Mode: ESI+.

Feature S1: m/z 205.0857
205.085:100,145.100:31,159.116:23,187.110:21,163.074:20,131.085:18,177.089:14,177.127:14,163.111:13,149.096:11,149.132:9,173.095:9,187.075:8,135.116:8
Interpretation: Ion formula C12H13O3+; adduct and structure open. May be an in-source fragment. Retention time: 9.7 min.
Peaks:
  m/z 205.085 precursor
  m/z 187.075 C12H11O2+
  m/z 177.089 C11H13O2+
  m/z 163.074 C10H11O2+
  m/z 149.096 C10H13O+
  m/z 131.085 C10H11+

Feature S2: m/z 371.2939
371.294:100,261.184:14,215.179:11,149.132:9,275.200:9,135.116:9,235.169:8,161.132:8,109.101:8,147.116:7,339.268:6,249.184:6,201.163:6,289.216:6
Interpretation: Ion formula C25H39O2+; adduct and structure open. Likely class: Steroids and steroid derivatives. Retention time: 9.8 min.
Peaks:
  m/z 371.294 precursor
  m/z 339.268 C24H35O+
  m/z 289.216 C19H29O2+
  m/z 275.200 C18H27O2+
  m/z 261.184 C17H25O2+
  m/z 249.184 C16H25O2+
  m/z 235.169 C15H23O2+
  m/z 215.179 C16H23+
  m/z 201.163 C15H21+
  m/z 161.132 C12H17+
  m/z 149.132 C11H17+
  m/z 147.116 C11H15+
  m/z 135.116 C10H15+
  m/z 109.101 C8H13+

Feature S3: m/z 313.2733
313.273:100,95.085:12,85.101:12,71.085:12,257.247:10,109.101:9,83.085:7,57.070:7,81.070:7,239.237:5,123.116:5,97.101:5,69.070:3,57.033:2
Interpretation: Ion formula C19H37O3+; adduct and structure open. Likely class: Glycerolipids. Retention time: 10.0 min.
Peaks:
  m/z 313.273 precursor
  m/z 257.247 C16H33O2+
  m/z 239.237 C16H31O+
  m/z 123.116 C9H15+
  m/z 109.101 C8H13+
  m/z 97.101 C7H13+
  m/z 95.085 C7H11+
  m/z 85.101 C6H13+
  m/z 83.085 C6H11+
  m/z 81.070 C6H9+
  m/z 71.085 C5H11+
  m/z 69.070 C5H9+
  m/z 57.070 C4H9+
  m/z 57.033 C3H5O+

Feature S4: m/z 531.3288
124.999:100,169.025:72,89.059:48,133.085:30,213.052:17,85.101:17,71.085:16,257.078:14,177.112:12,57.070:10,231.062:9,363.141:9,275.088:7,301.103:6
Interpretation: Likely formula C24H51O10P ([M+H]+, ion C24H52O10P+). Retention time: 9.7 min.
Chance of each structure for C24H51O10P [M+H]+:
  CCCCCCCCCCCCOCCOCCOCCOCCOCCOCCOP(=O)(O)O (in silico): 0.21
  none of these: 0.79
Peaks:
  m/z 363.141 C12H28O10P+
  m/z 301.103 C10H22O8P+
  m/z 275.088 C8H20O8P+
  m/z 257.078 C8H18O7P+
  m/z 231.062 C6H16O7P+
  m/z 213.052 C6H14O6P+
  m/z 177.112 C8H17O4+
  m/z 169.025 C4H10O5P+
  m/z 133.085 C6H13O3+
  m/z 124.999 C2H6O4P+
  m/z 89.059 C4H9O2+
  m/z 85.101 C6H13+
  m/z 71.085 C5H11+
  m/z 57.070 C4H9+

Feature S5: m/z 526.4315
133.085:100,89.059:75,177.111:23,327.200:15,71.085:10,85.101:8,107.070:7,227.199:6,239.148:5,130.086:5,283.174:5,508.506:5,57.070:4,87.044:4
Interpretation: Likely formula C27H56O8 ([M+NH4]+, ion C27H60NO8+). Likely class: Organooxygen compounds. Retention time: 10.4 min.
Chance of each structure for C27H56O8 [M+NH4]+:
  CCCCCCCCCCCCCOCCOCCOCCOCCOCCOCCOCCO: 0.19
  CCCCCCCCCCCC(C)OCCOCCOCCOCCOCCOCCOCCO (in silico): 0.10
  none of these: 0.71
Peaks:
  m/z 327.200 C14H31O8+
  m/z 283.174 C12H27O7+
  m/z 239.148 C10H23O6+
  m/z 227.199 C14H27O2+
  m/z 107.070 C4H11O3+
  m/z 87.044 C4H7O2+
  m/z 85.101 C6H13+
  m/z 71.085 C5H11+
  m/z 57.070 C4H9+

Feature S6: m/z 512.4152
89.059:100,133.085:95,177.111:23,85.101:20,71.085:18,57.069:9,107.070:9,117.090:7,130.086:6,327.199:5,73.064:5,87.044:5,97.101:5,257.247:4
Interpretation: Ion formula C26H58NO8+; adduct and structure open. Likely class: Organooxygen compounds. Retention time: 10.1 min.
Peaks:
  m/z 327.199 C14H31O8+
  m/z 177.111 C8H17O4+
  m/z 133.085 C6H13O3+
  m/z 117.090 C6H13O2+
  m/z 107.070 C4H11O3+
  m/z 97.101 C7H13+
  m/z 89.059 C4H9O2+
  m/z 87.044 C4H7O2+
  m/z 85.101 C6H13+
  m/z 73.064 C4H9O+
  m/z 71.085 C5H11+
  m/z 57.069 C4H9+

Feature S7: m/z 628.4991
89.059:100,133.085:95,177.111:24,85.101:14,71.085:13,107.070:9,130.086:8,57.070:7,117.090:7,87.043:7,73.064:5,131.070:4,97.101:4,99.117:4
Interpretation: Ion formula C32H70NO10+; adduct and structure open. Likely class: Organooxygen compounds. Retention time: 10.7 min.
Peaks:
  m/z 177.111 C8H17O4+
  m/z 133.085 C6H13O3+
  m/z 131.070 C6H11O3+
  m/z 117.090 C6H13O2+
  m/z 107.070 C4H11O3+
  m/z 89.059 C4H9O2+
  m/z 87.043 C4H7O2+
  m/z 85.101 C6H13+
  m/z 73.064 C4H9O+
  m/z 71.085 C5H11+
  m/z 57.070 C4H9+

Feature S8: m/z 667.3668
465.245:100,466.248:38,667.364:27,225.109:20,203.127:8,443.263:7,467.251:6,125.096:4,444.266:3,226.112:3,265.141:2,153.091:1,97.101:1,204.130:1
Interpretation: Likely formula C33H56O12 ([M+Na]+, ion C33H56NaO12+). Retention time: 10.2 min.
Chance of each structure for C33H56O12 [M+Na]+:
  COC(=O)CCCCCCCC(=O)OCC(COC(=O)CCCCCCCC(=O)OC)OC(=O)CCCCCCCC(=O)OC (in silico): 0.20
  none of these: 0.80
Peaks:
  m/z 667.364 precursor
  m/z 465.245 C23H38NaO8+
  m/z 443.263 C23H39O8+
  m/z 225.109 C10H18NaO4+
  m/z 203.127 C10H19O4+

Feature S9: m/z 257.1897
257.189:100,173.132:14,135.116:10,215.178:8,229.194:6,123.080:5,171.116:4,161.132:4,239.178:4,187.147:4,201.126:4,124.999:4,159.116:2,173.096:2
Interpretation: Ion formula C18H25O+; adduct and structure open. Retention time: 9.9 min.
Peaks:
  m/z 257.189 precursor
  m/z 239.178 C18H23+
  m/z 229.194 C17H25+
  m/z 215.178 C16H23+
  m/z 201.126 C14H17O+
  m/z 187.147 C14H19+
  m/z 173.132 C13H17+
  m/z 173.096 C12H13O+
  m/z 171.116 C13H15+
  m/z 161.132 C12H17+
  m/z 159.116 C12H15+
  m/z 135.116 C10H15+
  m/z 123.080 C8H11O+

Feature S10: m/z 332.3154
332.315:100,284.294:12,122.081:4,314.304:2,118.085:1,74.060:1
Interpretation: Likely formula C19H41NO3 ([M+H]+, ion C19H42NO3+). Retention time: 8.8 min.
Chance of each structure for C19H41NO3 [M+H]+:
  CCCCCCCCCCCCCCC[N+]([O-])(CCO)CCO (in silico): 0.20
  none of these: 0.80
Peaks:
  m/z 332.315 precursor
  m/z 314.304 C19H40NO2+
  m/z 284.294 C18H38NO+
  m/z 122.081 C4H12NO3+
  m/z 118.085 C5H12NO2+
  m/z 74.060 C3H8NO+

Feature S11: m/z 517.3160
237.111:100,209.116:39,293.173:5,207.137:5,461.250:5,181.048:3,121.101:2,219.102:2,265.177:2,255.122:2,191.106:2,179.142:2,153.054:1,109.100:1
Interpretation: Likely formula C30H44O7 ([M+H]+, ion C30H45O7+). Retention time: 10.5 min.
Peaks:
  m/z 461.250 C26H37O7+
  m/z 293.173 C17H25O4+
  m/z 237.111 C13H17O4+
  m/z 209.116 C12H17O3+
  m/z 207.137 C13H19O2+

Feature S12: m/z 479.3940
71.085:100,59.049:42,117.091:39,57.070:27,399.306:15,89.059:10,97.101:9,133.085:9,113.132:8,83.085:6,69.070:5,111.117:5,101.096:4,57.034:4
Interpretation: Likely formula C26H54O7 ([M+H]+, ion C26H55O7+). Likely class: Organooxygen compounds. Retention time: 10.6 min.
Chance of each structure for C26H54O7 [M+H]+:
  CCCCCCCCOCC(C)OCC(C)OCC(C)OCC(C)OCC(C)OCC(C)O (in silico): 0.10
  CCCCC(CC)COCC(C)OCC(C)OCC(C)OCC(C)OCC(C)OCC(C)O (in silico): 0.07
  CCCCCCCCOC(C)COC(C)COC(C)COC(C)COC(C)COC(C)CO: 0.05
  none of these: 0.78
Peaks:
  m/z 117.091 C6H13O2+
  m/z 113.132 C8H17+
  m/z 111.117 C8H15+
  m/z 97.101 C7H13+
  m/z 83.085 C6H11+
  m/z 71.085 C5H11+
  m/z 69.070 C5H9+
  m/z 59.049 C3H7O+
  m/z 57.070 C4H9+

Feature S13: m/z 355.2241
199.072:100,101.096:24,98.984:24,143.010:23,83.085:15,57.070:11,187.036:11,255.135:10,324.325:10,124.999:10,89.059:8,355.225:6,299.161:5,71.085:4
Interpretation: Likely formula C16H35O6P ([M+H]+, ion C16H36O6P+). Retention time: 9.5 min.
Chance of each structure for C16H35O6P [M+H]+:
  CCCCOCCOP(=O)(OCCCC)OCCOCCCC (in silico): 0.22
  none of these: 0.78
Peaks:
  m/z 355.225 precursor
  m/z 299.161 C12H28O6P+
  m/z 255.135 C10H24O5P+
  m/z 199.072 C6H16O5P+
  m/z 187.036 C4H12O6P+
  m/z 143.010 C2H8O5P+
  m/z 124.999 C2H6O4P+
  m/z 101.096 C6H13O+
  m/z 98.984 H4O4P+
  m/z 89.059 C4H9O2+
  m/z 83.085 C6H11+
  m/z 71.085 C5H11+
  m/z 57.070 C4H9+

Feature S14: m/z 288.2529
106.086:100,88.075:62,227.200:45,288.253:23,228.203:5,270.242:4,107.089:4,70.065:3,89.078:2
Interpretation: C16H33NO3, seen as [M+H]+. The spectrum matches Lauryl diethanolamide, CCCCCCCCCCCC(=O)N(CCO)CCO (MSI level 2). The spectrum does not place double bonds or branches. Class: Lipids and lipid-like molecules / Fatty Acyls. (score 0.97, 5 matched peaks). Retention time: 8.6 min.
Peaks:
  m/z 288.253 precursor
  m/z 270.242 C16H32NO2+
  m/z 227.200 C14H27O2+
  m/z 106.086 C4H12NO2+
  m/z 88.075 C4H10NO+
  m/z 70.065 C4H8N+

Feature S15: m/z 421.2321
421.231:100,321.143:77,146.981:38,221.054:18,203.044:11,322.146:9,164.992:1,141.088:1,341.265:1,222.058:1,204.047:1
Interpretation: Likely formula C18H39O7P ([M+Na]+, ion C18H39NaO7P+). Likely class: Organic phosphoric acids and derivatives. Retention time: 9.6 min.
Chance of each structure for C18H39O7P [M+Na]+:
  Tri(butoxyethyl)phosphate, CCCCOCCOP(=O)(OCCOCCCC)OCCOCCCC: 0.17
  none of these: 0.83
Peaks:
  m/z 421.231 precursor
  m/z 321.143 C12H27NaO6P+
  m/z 221.054 C6H15NaO5P+
  m/z 203.044 C6H13NaO4P+
  m/z 146.981 C2H5NaO4P+

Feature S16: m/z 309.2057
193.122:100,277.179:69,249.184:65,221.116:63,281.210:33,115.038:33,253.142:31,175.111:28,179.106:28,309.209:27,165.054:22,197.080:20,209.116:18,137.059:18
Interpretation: Ion formula C18H29O4+; adduct and structure open. Retention time: 8.8 min.
Peaks:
  m/z 281.210 C17H29O3+
  m/z 277.179 C17H25O3+
  m/z 253.142 C14H21O4+
  m/z 249.184 C16H25O2+
  m/z 221.116 C13H17O3+
  m/z 209.116 C12H17O3+
  m/z 197.080 C10H13O4+
  m/z 193.122 C12H17O2+
  m/z 179.106 C11H15O2+
  m/z 175.111 C12H15O+
  m/z 165.054 C9H9O3+
  m/z 137.059 C8H9O2+
  m/z 115.038 C5H7O3+

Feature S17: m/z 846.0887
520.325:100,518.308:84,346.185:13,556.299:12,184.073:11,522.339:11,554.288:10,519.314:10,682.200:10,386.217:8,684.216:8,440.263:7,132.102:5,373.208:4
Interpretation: Unassigned. Retention time: 9.0 min.

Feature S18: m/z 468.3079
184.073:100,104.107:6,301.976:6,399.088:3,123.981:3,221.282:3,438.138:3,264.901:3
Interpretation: lysophosphatidylcholine; LPC 14:0; C22H46NO7P; [M+H]+. Retention time: 8.5 min.
Peaks:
  m/z 184.073 C5H15NO4P+
  m/z 104.107 C5H14NO+

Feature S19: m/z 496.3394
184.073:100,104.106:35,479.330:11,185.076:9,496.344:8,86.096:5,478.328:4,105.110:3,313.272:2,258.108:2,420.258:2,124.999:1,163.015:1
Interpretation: Level 3: LPC 16:0 | C24H50NO7P | [M+H]+. Retention time: 9.3 min.
Peaks:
  m/z 496.344 precursor
  m/z 184.073 C5H15NO4P+
  m/z 104.106 C5H14NO+
  m/z 86.096 C5H12N+

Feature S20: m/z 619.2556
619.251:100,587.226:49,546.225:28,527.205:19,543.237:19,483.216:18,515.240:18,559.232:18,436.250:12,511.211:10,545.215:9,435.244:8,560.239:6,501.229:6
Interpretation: Likely formula C36H34N4O6 ([M+H]+, ion C36H35N4O6+). Likely class: Tetrapyrroles and derivatives. Retention time: 10.8 min.
Peaks:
  m/z 619.251 precursor
  m/z 587.226 C35H31N4O5+
  m/z 559.232 C34H31N4O4+
  m/z 546.225 C35H32NO5+
  m/z 545.215 C33H29N4O4+
  m/z 543.237 C34H31N4O3+
  m/z 527.205 C33H27N4O3+
  m/z 511.211 C33H27N4O2+
  m/z 501.229 C34H31NO3+•
  m/z 483.216 C32H27N4O+
  m/z 436.250 C30H32N2O+•

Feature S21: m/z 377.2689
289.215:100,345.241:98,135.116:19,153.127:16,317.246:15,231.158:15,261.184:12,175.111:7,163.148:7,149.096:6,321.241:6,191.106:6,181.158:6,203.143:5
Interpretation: Ion formula C23H37O4+; adduct and structure open. Retention time: 10.9 min.
Peaks:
  m/z 345.241 C22H33O3+
  m/z 321.241 C20H33O3+
  m/z 317.246 C21H33O2+
  m/z 289.215 C19H29O2+
  m/z 261.184 C17H25O2+
  m/z 231.158 C12H23O4+
  m/z 203.143 C14H19O+
  m/z 191.106 C12H15O2+
  m/z 181.158 C12H21O+
  m/z 175.111 C12H15O+
  m/z 163.148 C12H19+
  m/z 153.127 C10H17O+
  m/z 149.096 C10H13O+
  m/z 135.116 C10H15+

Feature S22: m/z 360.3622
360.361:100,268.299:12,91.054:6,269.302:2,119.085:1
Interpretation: Cetalkonium, CCCCCCCCCCCCCCCC[N+](C)(C)Cc1ccccc1 or a close isomer (C25H46N, [M]+). Likely class: Benzene and substituted derivatives. Retention time: 9.6 min.
Chance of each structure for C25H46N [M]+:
  Cetalkonium, CCCCCCCCCCCCCCCC[N+](C)(C)Cc1ccccc1: 0.97
  none of these: 0.03
Peaks:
  m/z 360.361 precursor
  m/z 268.299 C18H38N+
  m/z 119.085 C9H11+
  m/z 91.054 C7H7+

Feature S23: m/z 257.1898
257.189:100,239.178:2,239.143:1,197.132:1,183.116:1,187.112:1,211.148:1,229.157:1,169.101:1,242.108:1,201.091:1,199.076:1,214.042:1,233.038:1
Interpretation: Ion formula C18H25O+; adduct and structure open. Retention time: 9.4 min.
Peaks:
  m/z 257.189 precursor
  m/z 239.178 C18H23+
  m/z 229.157 C16H21O+
  m/z 211.148 C16H19+
  m/z 197.132 C15H17+
  m/z 187.112 C13H15O+
  m/z 183.116 C14H15+
  m/z 169.101 C13H13+

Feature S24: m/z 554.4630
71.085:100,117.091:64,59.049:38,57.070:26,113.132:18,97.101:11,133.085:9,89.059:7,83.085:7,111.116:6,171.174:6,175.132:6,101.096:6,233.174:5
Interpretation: Likely formula C29H60O8 ([M+NH4]+, ion C29H64NO8+). Retention time: 10.8 min.
Chance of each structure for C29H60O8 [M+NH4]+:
  CCCCCCCCOCC(C)OCC(C)OCC(C)OCC(C)OCC(C)OCC(C)OCC(C)O (in silico): 0.14
  CCCCC(CC)COCC(C)OCC(C)OCC(C)OCC(C)OCC(C)OCC(C)OCC(C)O (in silico): 0.06
  none of these: 0.80
Peaks:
  m/z 233.174 C12H25O4+
  m/z 175.132 C9H19O3+
  m/z 171.174 C11H23O+
  m/z 117.091 C6H13O2+
  m/z 113.132 C8H17+
  m/z 111.116 C8H15+
  m/z 101.096 C6H13O+
  m/z 97.101 C7H13+
  m/z 83.085 C6H11+
  m/z 71.085 C5H11+
  m/z 59.049 C3H7O+
  m/z 57.070 C4H9+

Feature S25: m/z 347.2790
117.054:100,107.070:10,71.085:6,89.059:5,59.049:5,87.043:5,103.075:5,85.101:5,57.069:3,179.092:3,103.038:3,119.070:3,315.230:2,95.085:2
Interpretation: Likely formula C19H38O5 ([M+H]+, ion C19H39O5+). Retention time: 10.6 min.
Chance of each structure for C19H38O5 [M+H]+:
  methyl 2-[2-(2-dodecoxyethoxy)ethoxy]acetate, CCCCCCCCCCCCOCCOCCOCC(=O)OC: 0.39
  dodecyl 2-[2-(2-methoxyethoxy)ethoxy]acetate, CCCCCCCCCCCCOC(=O)COCCOCCOC: 0.04
  none of these: 0.57
Peaks:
  m/z 117.054 C5H9O3+
  m/z 107.070 C4H11O3+
  m/z 103.075 C5H11O2+
  m/z 87.043 C4H7O2+
  m/z 85.101 C6H13+
  m/z 71.085 C5H11+
  m/z 59.049 C3H7O+

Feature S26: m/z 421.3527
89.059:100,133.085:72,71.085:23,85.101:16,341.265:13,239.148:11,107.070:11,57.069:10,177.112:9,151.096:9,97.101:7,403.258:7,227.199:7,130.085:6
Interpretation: Likely formula C23H48O6 ([M+H]+, ion C23H49O6+). Likely class: Organooxygen compounds. Retention time: 10.5 min.
Chance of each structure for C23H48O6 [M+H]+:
  2-[2-[2-[2-(2-tridecoxyethoxy)ethoxy]ethoxy]ethoxy]ethanol, CCCCCCCCCCCCCOCCOCCOCCOCCOCCO: 0.30
  none of these: 0.70
Peaks:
  m/z 239.148 C10H23O6+
  m/z 227.199 C14H27O2+
  m/z 151.096 C6H15O4+
  m/z 107.070 C4H11O3+
  m/z 97.101 C7H13+
  m/z 85.101 C6H13+
  m/z 71.085 C5H11+
  m/z 57.069 C4H9+

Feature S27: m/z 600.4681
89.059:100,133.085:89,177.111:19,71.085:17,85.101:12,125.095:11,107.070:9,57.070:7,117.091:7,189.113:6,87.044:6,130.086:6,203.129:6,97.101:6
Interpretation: Ion formula C30H66NO10+; adduct and structure open. Retention time: 10.1 min.
Peaks:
  m/z 177.111 C8H17O4+
  m/z 133.085 C6H13O3+
  m/z 125.095 C8H13O+
  m/z 117.091 C6H13O2+
  m/z 107.070 C4H11O3+
  m/z 97.101 C7H13+
  m/z 89.059 C4H9O2+
  m/z 87.044 C4H7O2+
  m/z 85.101 C6H13+
  m/z 71.085 C5H11+
  m/z 57.070 C4H9+

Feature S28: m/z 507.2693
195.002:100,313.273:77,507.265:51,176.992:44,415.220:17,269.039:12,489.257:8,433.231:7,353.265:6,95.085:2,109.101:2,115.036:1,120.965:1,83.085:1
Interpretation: [M+Na]+ of LPG 16:0, C22H45O9P. Retention time: 10.2 min.
Peaks:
  m/z 507.265 precursor
  m/z 489.257 C22H43NaO8P+
  m/z 433.231 C19H39NaO7P+
  m/z 415.220 C19H37NaO6P+
  m/z 353.265 C19H38NaO4+
  m/z 313.273 C19H37O3+
  m/z 269.039 C6H15NaO8P+
  m/z 195.002 C3H9NaO6P+
  m/z 176.992 C3H7NaO5P+

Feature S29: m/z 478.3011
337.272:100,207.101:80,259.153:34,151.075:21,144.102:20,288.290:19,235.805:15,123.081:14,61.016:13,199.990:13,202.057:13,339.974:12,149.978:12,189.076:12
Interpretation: Ion formula C23H44NO9+; adduct and structure open. This ion alone may not settle the call. Retention time: 9.0 min.
Peaks:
  m/z 337.272 C21H37O3+
  m/z 259.153 C13H23O5+
  m/z 207.101 C12H15O3+
  m/z 189.076 C8H13O5+
  m/z 151.075 C9H11O2+

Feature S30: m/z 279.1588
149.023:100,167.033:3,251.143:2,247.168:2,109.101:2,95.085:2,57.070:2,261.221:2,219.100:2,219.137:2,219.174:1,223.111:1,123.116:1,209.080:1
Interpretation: Ion formula C16H23O4+; adduct and structure open. Likely class: Benzene and substituted derivatives. Retention time: 9.7 min.
Peaks:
  m/z 149.023 C8H5O3+

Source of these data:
Source given for the study: environmental samples
Instrument: LTQ Orbitrap Elite
Study design: Coastal water and aerosol were sampled near a polluted river mouth and a reference pier to test whether coastal water pollution transfers to the air in sea spray aerosol. Non-targeted LC-MS/MS profiled dissolved organic matter in water and aerosol extracts from several sites.
Latitude and longitude as deposited: 32.58 N, 117.14 W
Method: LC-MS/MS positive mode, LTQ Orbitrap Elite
Material: seawater or river water
Site: Imperial Beach
Setting: pier ocean water
Extract: PPL solid-phase extraction
Project: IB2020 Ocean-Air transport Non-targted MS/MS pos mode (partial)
